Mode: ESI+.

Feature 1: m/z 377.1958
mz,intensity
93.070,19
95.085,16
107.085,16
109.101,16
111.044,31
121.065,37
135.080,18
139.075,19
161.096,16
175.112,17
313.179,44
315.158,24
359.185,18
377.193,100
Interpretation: The ion is C21H29O6+. (p = 1.00). tR 434 s.
Assigned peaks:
  93.070 = C7H9+
  95.085 = C7H11+
  107.085 = C8H11+
  109.101 = C8H13+
  111.044 = C6H7O2+
  121.065 = C8H9O+
  135.080 = C9H11O+
  139.075 = C8H11O2+
  161.096 = C11H13O+
  175.112 = C12H15O+
  313.179 = C20H25O3+ (loss of CH2O2 + H2O)
  315.158 = C19H23O4+ (loss of C2H6O2)
  359.185 = C21H27O5+ (loss of H2O)
  377.193 = C21H29O6+ precursor

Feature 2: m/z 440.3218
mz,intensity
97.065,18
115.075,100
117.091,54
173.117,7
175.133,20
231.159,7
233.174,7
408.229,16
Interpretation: Likely formula C21H42O8 ([M+NH4]+, ion C21H46NO8+). Likely class: Organooxygen compounds. (p = 0.98). tR 435 s.
Assigned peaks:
  97.065 = C6H9O+
  115.075 = C6H11O2+
  117.091 = C6H13O2+
  173.117 = C9H17O3+
  175.133 = C9H19O3+
  231.159 = C12H23O4+
  233.174 = C12H25O4+
Possible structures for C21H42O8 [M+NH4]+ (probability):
  CC(O)COC(C)COC(C)COC(C)COC(C)COC(C)COCC1CO1 (in silico): 13%
  other: 87%

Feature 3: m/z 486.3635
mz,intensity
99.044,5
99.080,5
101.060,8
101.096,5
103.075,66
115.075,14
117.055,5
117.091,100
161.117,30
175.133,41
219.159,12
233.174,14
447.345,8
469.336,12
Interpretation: Likely formula C23H48O9 ([M+NH4]+, ion C23H52NO9+). (p = 0.96). tR 426 s.
Assigned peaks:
  99.044 = C5H7O2+
  99.080 = C6H11O+
  101.060 = C5H9O2+
  101.096 = C6H13O+
  103.075 = C5H11O2+
  115.075 = C6H11O2+
  117.055 = C5H9O3+
  117.091 = C6H13O2+
  161.117 = C8H17O3+
  175.133 = C9H19O3+
  219.159 = C11H23O4+
  233.174 = C12H25O4+
  469.336 = C23H49O9+ (loss of NH3)

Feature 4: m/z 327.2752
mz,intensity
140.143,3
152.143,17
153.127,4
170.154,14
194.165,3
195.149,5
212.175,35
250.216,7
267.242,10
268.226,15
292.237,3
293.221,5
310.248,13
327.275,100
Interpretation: Likely formula C17H34N4O2 ([M+H]+, ion C17H35N4O2+). (p = 0.98). tR 431 s.
Assigned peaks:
  140.143 = C9H18N+
  152.143 = C10H18N+
  153.127 = C10H17O+
  170.154 = C10H20NO+
  194.165 = C11H20N3+
  195.149 = C11H19N2O+
  212.175 = C11H22N3O+
  250.216 = C16H28NO+ (loss of CH7N3O)
  267.242 = C16H31N2O+ (loss of CH4N2O)
  268.226 = C16H30NO2+ (loss of CH5N3)
  292.237 = C17H30N3O+ (loss of H2O + NH3)
  310.248 = C17H32N3O2+ (loss of NH3)
  327.275 = C17H35N4O2+ precursor

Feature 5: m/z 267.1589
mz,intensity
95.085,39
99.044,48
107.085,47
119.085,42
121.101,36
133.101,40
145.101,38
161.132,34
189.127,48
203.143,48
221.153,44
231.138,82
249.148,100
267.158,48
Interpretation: The ion is C15H23O4+. (p = 1.00). tR 436 s.
Assigned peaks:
  95.085 = C7H11+
  99.044 = C5H7O2+
  107.085 = C8H11+
  119.085 = C9H11+
  161.132 = C12H17+
  189.127 = C13H17O+ (loss of C2H6O3)
  203.143 = C14H19O+ (loss of CH2O2 + H2O)
  221.153 = C14H21O2+ (loss of CH2O2)
  231.138 = C15H19O2+ (loss of 2 H2O)
  249.148 = C15H21O3+ (loss of H2O)
  267.158 = C15H23O4+ precursor

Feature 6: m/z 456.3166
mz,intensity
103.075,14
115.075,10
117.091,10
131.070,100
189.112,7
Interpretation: Likely formula C21H42O9 ([M+NH4]+, ion C21H46NO9+). Likely class: Organooxygen compounds. (p = 0.97). tR 436 s.
Assigned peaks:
  103.075 = C5H11O2+
  115.075 = C6H11O2+
  117.091 = C6H13O2+
  131.070 = C6H11O3+
  189.112 = C9H17O4+
Possible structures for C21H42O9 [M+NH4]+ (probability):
  CC(O)COC(C)COC(C)COC(C)COC(C)COC(C)COC(C)C(=O)O (in silico): 19%
  CC(O)COC(C)COC(C)COC(C)COC(C)COC(C)COCCC(=O)O: 8%
  other: 73%

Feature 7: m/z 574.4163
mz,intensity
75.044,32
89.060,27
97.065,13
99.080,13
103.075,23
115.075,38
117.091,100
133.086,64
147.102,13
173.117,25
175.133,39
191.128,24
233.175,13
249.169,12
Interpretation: Likely formula C27H56O11 ([M+NH4]+, ion C27H60NO11+). (p = 0.97). tR 434 s.
Assigned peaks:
  75.044 = C3H7O2+
  89.060 = C4H9O2+
  97.065 = C6H9O+
  99.080 = C6H11O+
  103.075 = C5H11O2+
  115.075 = C6H11O2+
  117.091 = C6H13O2+
  147.102 = C7H15O3+
  173.117 = C9H17O3+
  175.133 = C9H19O3+
  191.128 = C9H19O4+
  233.175 = C12H25O4+
  249.169 = C12H25O5+
Possible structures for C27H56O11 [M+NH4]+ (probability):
  CC(CO)OCC(C)OCC(C)OCC(C)OCC(C)OCC(C)OCC(C)OCCOCCOCCO (in silico): 10%
  other: 90%

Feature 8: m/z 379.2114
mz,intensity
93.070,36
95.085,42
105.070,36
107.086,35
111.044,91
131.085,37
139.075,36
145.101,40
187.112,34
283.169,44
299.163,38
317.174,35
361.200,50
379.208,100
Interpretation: Unknown. tR 433 s.

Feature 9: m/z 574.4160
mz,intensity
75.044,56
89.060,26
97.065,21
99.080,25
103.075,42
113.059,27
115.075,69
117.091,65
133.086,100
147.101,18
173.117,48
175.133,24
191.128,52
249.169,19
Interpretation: Likely formula C27H56O11 ([M+NH4]+, ion C27H60NO11+). (p = 0.96). tR 428 s.
Assigned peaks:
  75.044 = C3H7O2+
  89.060 = C4H9O2+
  97.065 = C6H9O+
  99.080 = C6H11O+
  103.075 = C5H11O2+
  113.059 = C6H9O2+
  115.075 = C6H11O2+
  117.091 = C6H13O2+
  147.101 = C7H15O3+
  173.117 = C9H17O3+
  175.133 = C9H19O3+
  191.128 = C9H19O4+
  249.169 = C12H25O5+

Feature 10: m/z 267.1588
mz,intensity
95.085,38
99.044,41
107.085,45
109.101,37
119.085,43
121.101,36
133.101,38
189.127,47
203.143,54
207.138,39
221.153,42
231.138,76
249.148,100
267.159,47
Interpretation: The ion is C15H23O4+. Likely class: Prenol lipids. (p = 1.00). tR 430 s.
Assigned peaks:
  95.085 = C7H11+
  99.044 = C5H7O2+
  107.085 = C8H11+
  109.101 = C8H13+
  119.085 = C9H11+
  189.127 = C13H17O+ (loss of C2H6O3)
  203.143 = C14H19O+ (loss of CH2O2 + H2O)
  207.138 = C13H19O2+ (loss of C2H4O2)
  221.153 = C14H21O2+ (loss of CH2O2)
  231.138 = C15H19O2+ (loss of 2 H2O)
  249.148 = C15H21O3+ (loss of H2O)
  267.159 = C15H23O4+ precursor

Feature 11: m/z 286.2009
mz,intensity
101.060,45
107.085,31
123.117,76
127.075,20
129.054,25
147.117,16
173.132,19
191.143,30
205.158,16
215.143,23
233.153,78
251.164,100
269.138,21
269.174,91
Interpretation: Likely formula C15H24O4 ([M+NH4]+, ion C15H28NO4+). (p = 0.96). tR 426 s.
Assigned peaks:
  101.060 = C5H9O2+
  107.085 = C8H11+
  123.117 = C9H15+
  127.075 = C7H11O2+
  129.054 = C6H9O3+
  147.117 = C11H15+
  173.132 = C13H17+
  191.143 = C13H19O+ (loss of C2H9NO3)
  205.158 = C14H21O+ (loss of CH7NO3)
  215.143 = C15H19O+ (loss of H9NO3)
  233.153 = C15H21O2+ (loss of 2 H2O + NH3)
  251.164 = C15H23O3+ (loss of H2O + NH3)
  269.174 = C15H25O4+ (loss of NH3)

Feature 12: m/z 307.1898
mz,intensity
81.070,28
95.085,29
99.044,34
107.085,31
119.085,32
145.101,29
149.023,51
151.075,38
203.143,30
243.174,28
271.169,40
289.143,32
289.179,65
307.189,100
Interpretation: The ion is C18H27O4+. (p = 0.99). tR 429 s.
Assigned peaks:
  81.070 = C6H9+
  95.085 = C7H11+
  99.044 = C5H7O2+
  107.085 = C8H11+
  119.085 = C9H11+
  149.023 = C8H5O3+
  151.075 = C9H11O2+
  203.143 = C14H19O+
  243.174 = C17H23O+ (loss of CH2O2 + H2O)
  271.169 = C18H23O2+ (loss of 2 H2O)
  289.179 = C18H25O3+ (loss of H2O)
  307.189 = C18H27O4+ precursor

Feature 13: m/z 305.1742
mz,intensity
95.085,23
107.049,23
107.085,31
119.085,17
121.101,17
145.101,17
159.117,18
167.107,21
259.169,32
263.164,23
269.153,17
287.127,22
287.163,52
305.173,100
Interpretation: The ion is C18H25O4+. (p = 0.99). tR 436 s.
Assigned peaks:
  95.085 = C7H11+
  107.049 = C7H7O+
  107.085 = C8H11+
  119.085 = C9H11+
  167.107 = C10H15O2+
  259.169 = C17H23O2+ (loss of CH2O2)
  263.164 = C16H23O3+ (loss of C2H2O)
  269.153 = C18H21O2+ (loss of 2 H2O)
  287.163 = C18H23O3+ (loss of H2O)
  305.173 = C18H25O4+ precursor

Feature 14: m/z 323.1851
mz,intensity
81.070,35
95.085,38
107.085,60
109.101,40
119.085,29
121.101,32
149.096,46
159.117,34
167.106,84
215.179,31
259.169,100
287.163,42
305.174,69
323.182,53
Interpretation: Not annotated. tR 437 s.

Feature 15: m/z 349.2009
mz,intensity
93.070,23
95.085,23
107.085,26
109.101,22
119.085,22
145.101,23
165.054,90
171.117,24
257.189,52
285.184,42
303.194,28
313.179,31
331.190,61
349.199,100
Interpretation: The ion is C20H29O5+. (p = 1.00). tR 431 s.
Assigned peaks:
  93.070 = C7H9+
  95.085 = C7H11+
  107.085 = C8H11+
  109.101 = C8H13+
  119.085 = C9H11+
  165.054 = C9H9O3+
  171.117 = C13H15+
  257.189 = C18H25O+ (loss of C2H4O4)
  285.184 = C19H25O2+ (loss of CH2O2 + H2O)
  303.194 = C19H27O3+ (loss of CH2O2)
  313.179 = C20H25O3+ (loss of 2 H2O)
  331.190 = C20H27O4+ (loss of H2O)
  349.199 = C20H29O5+ precursor

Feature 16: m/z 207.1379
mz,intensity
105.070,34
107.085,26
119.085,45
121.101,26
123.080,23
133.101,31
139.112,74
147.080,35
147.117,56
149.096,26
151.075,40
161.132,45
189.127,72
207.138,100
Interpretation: The ion is C13H19O2+. (p = 1.00). tR 433 s.
Assigned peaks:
  105.070 = C8H9+
  107.085 = C8H11+
  119.085 = C9H11+ (loss of C4H8O2)
  123.080 = C8H11O+ (loss of C5H8O)
  139.112 = C9H15O+ (loss of C4H4O)
  147.080 = C10H11O+ (loss of C3H8O)
  147.117 = C11H15+ (loss of C2H4O2)
  149.096 = C10H13O+ (loss of C3H6O)
  151.075 = C9H11O2+ (loss of C4H8)
  161.132 = C12H17+ (loss of CH2O2)
  189.127 = C13H17O+ (loss of H2O)
  207.138 = C13H19O2+ precursor

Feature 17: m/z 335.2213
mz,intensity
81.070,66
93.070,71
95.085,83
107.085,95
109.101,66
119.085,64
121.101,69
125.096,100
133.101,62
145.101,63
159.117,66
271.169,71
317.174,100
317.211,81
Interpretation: The ion is C20H31O4+. (p = 1.00). tR 433 s.
Assigned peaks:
  81.070 = C6H9+
  93.070 = C7H9+
  95.085 = C7H11+
  107.085 = C8H11+
  109.101 = C8H13+
  119.085 = C9H11+
  125.096 = C8H13O+
  271.169 = C18H23O2+ (loss of C2H8O2)
  317.211 = C20H29O3+ (loss of H2O)

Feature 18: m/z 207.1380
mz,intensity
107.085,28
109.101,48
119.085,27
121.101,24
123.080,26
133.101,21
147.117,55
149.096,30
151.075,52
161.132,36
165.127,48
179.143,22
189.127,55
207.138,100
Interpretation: The ion is C13H19O2+. (p = 1.00). tR 427 s.
Assigned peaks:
  107.085 = C8H11+
  109.101 = C8H13+ (loss of C5H6O2)
  119.085 = C9H11+ (loss of C4H8O2)
  123.080 = C8H11O+ (loss of C5H8O)
  147.117 = C11H15+ (loss of C2H4O2)
  149.096 = C10H13O+ (loss of C3H6O)
  151.075 = C9H11O2+ (loss of C4H8)
  161.132 = C12H17+ (loss of CH2O2)
  165.127 = C11H17O+ (loss of C2H2O)
  179.143 = C12H19O+ (loss of CO)
  189.127 = C13H17O+ (loss of H2O)
  207.138 = C13H19O2+ precursor

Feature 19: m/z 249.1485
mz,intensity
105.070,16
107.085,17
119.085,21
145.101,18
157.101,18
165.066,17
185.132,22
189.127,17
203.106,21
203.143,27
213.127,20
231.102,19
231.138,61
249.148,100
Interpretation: The ion is C15H21O3+. Likely class: Prenol lipids. (p = 1.00). tR 434 s.
Assigned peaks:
  105.070 = C8H9+
  107.085 = C8H11+
  119.085 = C9H11+
  157.101 = C12H13+ (loss of C3H8O3)
  185.132 = C14H17+ (loss of CH2O2 + H2O)
  189.127 = C13H17O+ (loss of C2H4O2)
  203.106 = C13H15O2+ (loss of C2H6O)
  203.143 = C14H19O+ (loss of CH2O2)
  213.127 = C15H17O+ (loss of 2 H2O)
  231.138 = C15H19O2+ (loss of H2O)
  249.148 = C15H21O3+ precursor

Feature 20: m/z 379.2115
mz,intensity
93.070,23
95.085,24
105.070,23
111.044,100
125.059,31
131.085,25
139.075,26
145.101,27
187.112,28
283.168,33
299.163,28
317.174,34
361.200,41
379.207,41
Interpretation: Likely formula C21H30O6 ([M+H]+, ion C21H31O6+). (p = 0.70). tR 427 s.
Assigned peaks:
  93.070 = C7H9+
  95.085 = C7H11+
  105.070 = C8H9+
  111.044 = C6H7O2+
  125.059 = C7H9O2+
  131.085 = C10H11+
  139.075 = C8H11O2+
  187.112 = C13H15O+
  283.168 = C19H23O2+ (loss of C2H8O4)
  299.163 = C19H23O3+ (loss of C2H8O3)
  317.174 = C19H25O4+ (loss of C2H6O2)
  361.200 = C21H29O5+ (loss of H2O)
  379.207 = C21H31O6+ precursor
